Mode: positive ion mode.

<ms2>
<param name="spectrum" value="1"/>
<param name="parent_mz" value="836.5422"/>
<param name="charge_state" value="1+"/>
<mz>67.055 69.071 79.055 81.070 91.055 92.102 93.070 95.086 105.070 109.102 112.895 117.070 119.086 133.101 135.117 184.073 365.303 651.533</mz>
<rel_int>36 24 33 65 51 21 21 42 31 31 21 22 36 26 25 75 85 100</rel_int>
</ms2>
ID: phosphatidylserine; PS 40:6; C46H78NO10P; [M+H]+. Sum composition; the individual chains are not resolved. tR 163 s. CE 30.
Annotated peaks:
- 67.055 = C5H7+
- 69.071 = C5H9+
- 79.055 = C6H7+
- 81.070 = C6H9+
- 91.055 = C7H7+
- 93.070 = C7H9+
- 95.086 = C7H11+
- 105.070 = C8H9+
- 109.102 = C8H13+
- 117.070 = C9H9+
- 119.086 = C9H11+
- 133.101 = C10H13+
- 135.117 = C10H15+

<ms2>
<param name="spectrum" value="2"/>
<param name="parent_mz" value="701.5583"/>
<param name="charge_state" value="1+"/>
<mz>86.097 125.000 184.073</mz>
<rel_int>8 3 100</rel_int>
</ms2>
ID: Fragments are those of a sphingomyelin. Mass fits SM 34:2;O2, C39H77N2O6P, as [M+H]+. Sum composition; the individual chains are not resolved. tR 164 s. CE 30.
Annotated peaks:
- 86.097 = C5H12N+
- 184.073 = C5H15NO4P+

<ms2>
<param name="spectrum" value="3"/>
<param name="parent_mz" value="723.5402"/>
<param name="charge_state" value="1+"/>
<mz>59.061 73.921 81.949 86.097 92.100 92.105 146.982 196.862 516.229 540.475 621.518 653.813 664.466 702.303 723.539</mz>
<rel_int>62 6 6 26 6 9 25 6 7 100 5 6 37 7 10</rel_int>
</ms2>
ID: Likely formula C39H77N2O6P ([M+Na]+, ion C39H77N2NaO6P+). Estimated probability 0.91. tR 164 s. CE 30.
Annotated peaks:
- 59.061 = C2H7N2+
- 86.097 = C5H12N+
- 146.982 = C2H5NaO4P+
- 540.475 = C34H63NNaO2+
- 723.539 = precursor

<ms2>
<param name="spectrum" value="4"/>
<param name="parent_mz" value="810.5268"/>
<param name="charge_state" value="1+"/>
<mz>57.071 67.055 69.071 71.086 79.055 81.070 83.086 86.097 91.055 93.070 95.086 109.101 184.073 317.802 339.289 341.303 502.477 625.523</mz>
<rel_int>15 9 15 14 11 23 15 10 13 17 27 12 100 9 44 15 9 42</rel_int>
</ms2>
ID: [M+H]+ of PS 38:5, C44H76NO10P (rule-based lipid annotation). tR 165 s. CE 30.
Annotated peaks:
- 57.071 = C4H9+
- 67.055 = C5H7+
- 69.071 = C5H9+
- 71.086 = C5H11+
- 79.055 = C6H7+
- 81.070 = C6H9+
- 83.086 = C6H11+
- 91.055 = C7H7+
- 93.070 = C7H9+
- 95.086 = C7H11+
- 109.101 = C8H13+

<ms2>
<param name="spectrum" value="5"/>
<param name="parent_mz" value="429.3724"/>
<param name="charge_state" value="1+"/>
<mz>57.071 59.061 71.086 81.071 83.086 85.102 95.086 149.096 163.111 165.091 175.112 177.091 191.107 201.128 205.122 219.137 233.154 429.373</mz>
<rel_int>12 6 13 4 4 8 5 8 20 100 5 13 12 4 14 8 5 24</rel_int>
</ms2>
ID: Ion formula C29H49O2+; adduct and structure open. Class: Prenol lipids. Estimated probability 0.99. tR 165 s. CE 30.
Annotated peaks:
- 57.071 = C4H9+
- 71.086 = C5H11+
- 81.071 = C6H9+
- 85.102 = C6H13+
- 95.086 = C7H11+
- 149.096 = C10H13O+
- 163.111 = C11H15O+
- 165.091 = C10H13O2+
- 175.112 = C12H15O+
- 177.091 = C11H13O2+
- 191.107 = C12H15O2+
- 201.128 = C14H17O+
- 205.122 = C13H17O2+
- 233.154 = C15H21O2+
- 429.373 = precursor
Chance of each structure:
- Cc1c(C)c2c(c(C)c1O)C=CC(C)(CCCC(C)CCCC(C)CCCC(C)C)O2 as [M+H]+ (12%)
- Tocopherylquinone, CC1=C(C)C(=O)C(CCC(C)(O)CCCC(C)CCCC(C)CCCC(C)C)=C(C)C1=O as [M+H-H2O]+ (9%)
- Cc1c(C)c2c(c(C)c1O)CCC(C)(CCCC(C)CCCC(C)CCCC(C)(C)O)O2 as [M+H-H2O]+ (4%)
- 13-hydroxy-alpha-tocopherol, Cc1c(C)c2c(c(C)c1O)CCC(C)(CCCC(C)CCCC(C)CCCC(C)CO)O2 as [M+H-H2O]+ (3%)
- something else (72%)

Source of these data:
Organism or sample type: Homo sapiens
MS platform: Thermo Q Exactive Orbitrap
Extract: MeOH:MeCN:H2O (5:3:2)
Material: cultured CD34+-derived reticulocytes
Method: lipidomics, positive mode
Title: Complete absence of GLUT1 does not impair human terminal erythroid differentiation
